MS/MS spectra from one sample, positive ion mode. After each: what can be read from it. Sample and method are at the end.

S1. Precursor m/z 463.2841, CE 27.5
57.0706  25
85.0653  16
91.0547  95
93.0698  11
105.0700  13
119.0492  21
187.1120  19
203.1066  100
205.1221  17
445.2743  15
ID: Ion formula probably C30H39O4+. (p = 0.79).
Annotated peaks: m/z 445.2743 C30H37O3+ | m/z 205.1221 C13H17O2+ | m/z 203.1066 C13H15O2+ | m/z 187.1120 C13H15O+ | m/z 119.0492 C8H7O+ | m/z 105.0700 C8H9+ | m/z 93.0698 C7H9+ | m/z 91.0547 C7H7+ | m/z 85.0653 C5H9O+ | m/z 57.0706 C4H9+

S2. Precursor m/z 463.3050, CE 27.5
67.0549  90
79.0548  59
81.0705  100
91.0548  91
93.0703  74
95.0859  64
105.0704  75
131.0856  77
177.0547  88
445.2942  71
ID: The ion is C27H43O6+. (p = 0.93).
Annotated peaks: m/z 445.2942 C27H41O5+ | m/z 177.0547 C10H9O3+ | m/z 131.0856 C10H11+ | m/z 105.0704 C8H9+ | m/z 95.0859 C7H11+ | m/z 93.0703 C7H9+ | m/z 91.0548 C7H7+ | m/z 81.0705 C6H9+ | m/z 79.0548 C6H7+ | m/z 67.0549 C5H7+

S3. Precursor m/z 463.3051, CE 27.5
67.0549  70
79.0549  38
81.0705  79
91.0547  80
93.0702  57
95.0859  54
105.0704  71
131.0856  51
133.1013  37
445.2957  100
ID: The ion is C27H43O6+. (p = 0.93).
Annotated peaks: m/z 445.2957 C27H41O5+ | m/z 133.1013 C10H13+ | m/z 131.0856 C10H11+ | m/z 105.0704 C8H9+ | m/z 95.0859 C7H11+ | m/z 93.0702 C7H9+ | m/z 91.0547 C7H7+ | m/z 81.0705 C6H9+ | m/z 79.0549 C6H7+ | m/z 67.0549 C5H7+

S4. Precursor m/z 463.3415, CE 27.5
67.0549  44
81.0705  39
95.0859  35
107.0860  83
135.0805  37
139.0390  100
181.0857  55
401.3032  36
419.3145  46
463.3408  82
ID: The ion is C28H47O5+. (p = 0.99).
Annotated peaks: m/z 463.3408 precursor | m/z 181.0857 C10H13O3+ | m/z 139.0390 C7H7O3+ | m/z 135.0805 C9H11O+ | m/z 107.0860 C8H11+ | m/z 95.0859 C7H11+ | m/z 81.0705 C6H9+ | m/z 67.0549 C5H7+

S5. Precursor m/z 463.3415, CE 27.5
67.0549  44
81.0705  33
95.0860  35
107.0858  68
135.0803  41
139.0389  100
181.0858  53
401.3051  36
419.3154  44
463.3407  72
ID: The ion is C28H47O5+. (p = 0.99).
Annotated peaks: m/z 463.3407 precursor | m/z 419.3154 C26H43O4+ | m/z 401.3051 C26H41O3+ | m/z 181.0858 C10H13O3+ | m/z 139.0389 C7H7O3+ | m/z 135.0803 C9H11O+ | m/z 107.0858 C8H11+ | m/z 95.0860 C7H11+ | m/z 81.0705 C6H9+ | m/z 67.0549 C5H7+

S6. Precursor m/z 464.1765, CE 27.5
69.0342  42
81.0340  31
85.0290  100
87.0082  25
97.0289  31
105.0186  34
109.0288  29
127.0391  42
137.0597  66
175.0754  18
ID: Likely formula C19H26O12 ([M+NH4]+, ion C19H30NO12+). (p = 0.98).
Annotated peaks: m/z 175.0754 C11H11O2+ | m/z 137.0597 C8H9O2+ | m/z 127.0391 C6H7O3+ | m/z 109.0288 C6H5O2+ | m/z 105.0186 C3H5O4+ | m/z 97.0289 C5H5O2+ | m/z 87.0082 C3H3O3+ | m/z 85.0290 C4H5O2+ | m/z 81.0340 C5H5O+ | m/z 69.0342 C4H5O+

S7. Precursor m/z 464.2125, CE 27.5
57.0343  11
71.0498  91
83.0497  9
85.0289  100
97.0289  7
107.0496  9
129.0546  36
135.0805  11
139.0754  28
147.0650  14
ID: Likely formula C20H30O11 ([M+NH4]+, ion C20H34NO11+). (p = 0.97).
Annotated peaks: m/z 147.0650 C6H11O4+ | m/z 139.0754 C8H11O2+ | m/z 135.0805 C9H11O+ | m/z 129.0546 C6H9O3+ | m/z 107.0496 C7H7O+ | m/z 97.0289 C5H5O2+ | m/z 85.0289 C4H5O2+ | m/z 83.0497 C5H7O+ | m/z 71.0498 C4H7O+ | m/z 57.0343 C3H5O+
Possible structures for C20H30O11 [M+NH4]+ (probability): crosatoside B, CC1OC(OC2C(OCCc3ccc(O)cc3)OC(CO)C(O)C2O)C(O)C(O)C1O 7% | CC1OC(OCC2OC(Oc3ccc(CCO)cc3)C(O)C(O)C2O)C(O)C(O)C1O 4% | something else 89%

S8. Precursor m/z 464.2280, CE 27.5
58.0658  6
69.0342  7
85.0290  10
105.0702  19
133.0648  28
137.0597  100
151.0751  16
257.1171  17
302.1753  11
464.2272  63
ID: Likely formula C24H33NO8 ([M+H]+, ion C24H34NO8+). (p = 0.96).
Annotated peaks: m/z 464.2272 precursor | m/z 302.1753 C18H24NO3+ | m/z 257.1171 C16H17O3+ | m/z 151.0751 C9H11O2+ | m/z 137.0597 C8H9O2+ | m/z 133.0648 C9H9O+ | m/z 105.0702 C8H9+ | m/z 85.0290 C4H5O2+ | m/z 69.0342 C4H5O+ | m/z 58.0658 C3H8N+

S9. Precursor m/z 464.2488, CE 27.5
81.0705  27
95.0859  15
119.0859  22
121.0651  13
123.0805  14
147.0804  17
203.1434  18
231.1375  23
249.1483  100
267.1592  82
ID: Level 3: related to the [M+NH4]+ ion of Atractyloside A, CC(C)(OC1OC(CO)C(O)C(O)C1O)C1CCC(O)(CO)C2CC(=O)C(C)(O)C2C1, with -H2 (-2.0157 Da). (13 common, 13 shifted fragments) Ion C21H38NO10+, neutral C21H34O10. The formula is firmer than the structure.
Annotated peaks: m/z 267.1592 C15H23O4+ | m/z 249.1483 C15H21O3+ | m/z 231.1375 C15H19O2+ | m/z 203.1434 C14H19O+ | m/z 147.0804 C10H11O+ | m/z 123.0805 C8H11O+ | m/z 121.0651 C8H9O+ | m/z 119.0859 C9H11+ | m/z 95.0859 C7H11+ | m/z 81.0705 C6H9+

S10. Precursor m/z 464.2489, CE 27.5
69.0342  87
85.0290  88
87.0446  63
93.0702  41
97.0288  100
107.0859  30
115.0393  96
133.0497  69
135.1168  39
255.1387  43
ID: Likely formula C21H34O10 ([M+NH4]+, ion C21H38NO10+). (p = 0.94).
Annotated peaks: m/z 255.1387 C17H19O2+ | m/z 135.1168 C10H15+ | m/z 133.0497 C5H9O4+ | m/z 115.0393 C5H7O3+ | m/z 107.0859 C8H11+ | m/z 97.0288 C5H5O2+ | m/z 93.0702 C7H9+ | m/z 87.0446 C4H7O2+ | m/z 85.0290 C4H5O2+ | m/z 69.0342 C4H5O+

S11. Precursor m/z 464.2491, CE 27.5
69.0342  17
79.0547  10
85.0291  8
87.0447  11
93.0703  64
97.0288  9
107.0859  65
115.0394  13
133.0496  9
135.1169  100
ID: C21H34O10, [M+NH4]+: CC1(C)C2CC=C(COC3OC(COC4OCC(O)(CO)C4O)C(O)C(O)C3O)C1C2 or an isomer (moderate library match).
Annotated peaks: m/z 135.1169 C10H15+ | m/z 133.0496 C5H9O4+ | m/z 115.0394 C5H7O3+ | m/z 107.0859 C8H11+ | m/z 97.0288 C5H5O2+ | m/z 93.0703 C7H9+ | m/z 87.0447 C4H7O2+ | m/z 85.0291 C4H5O2+ | m/z 79.0547 C6H7+ | m/z 69.0342 C4H5O+

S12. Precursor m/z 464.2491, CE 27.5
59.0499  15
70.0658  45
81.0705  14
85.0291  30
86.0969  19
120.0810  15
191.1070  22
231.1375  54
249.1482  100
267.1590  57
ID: The ion is C21H38NO10+. (p = 0.99).
Annotated peaks: m/z 267.1590 C15H23O4+ | m/z 249.1482 C15H21O3+ | m/z 231.1375 C15H19O2+ | m/z 191.1070 C12H15O2+ | m/z 85.0291 C4H5O2+ | m/z 81.0705 C6H9+ | m/z 59.0499 C3H7O+

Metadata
Organism listed for the study: Ginkgo biloba
Mass spectrometer: Q Exactive
Title: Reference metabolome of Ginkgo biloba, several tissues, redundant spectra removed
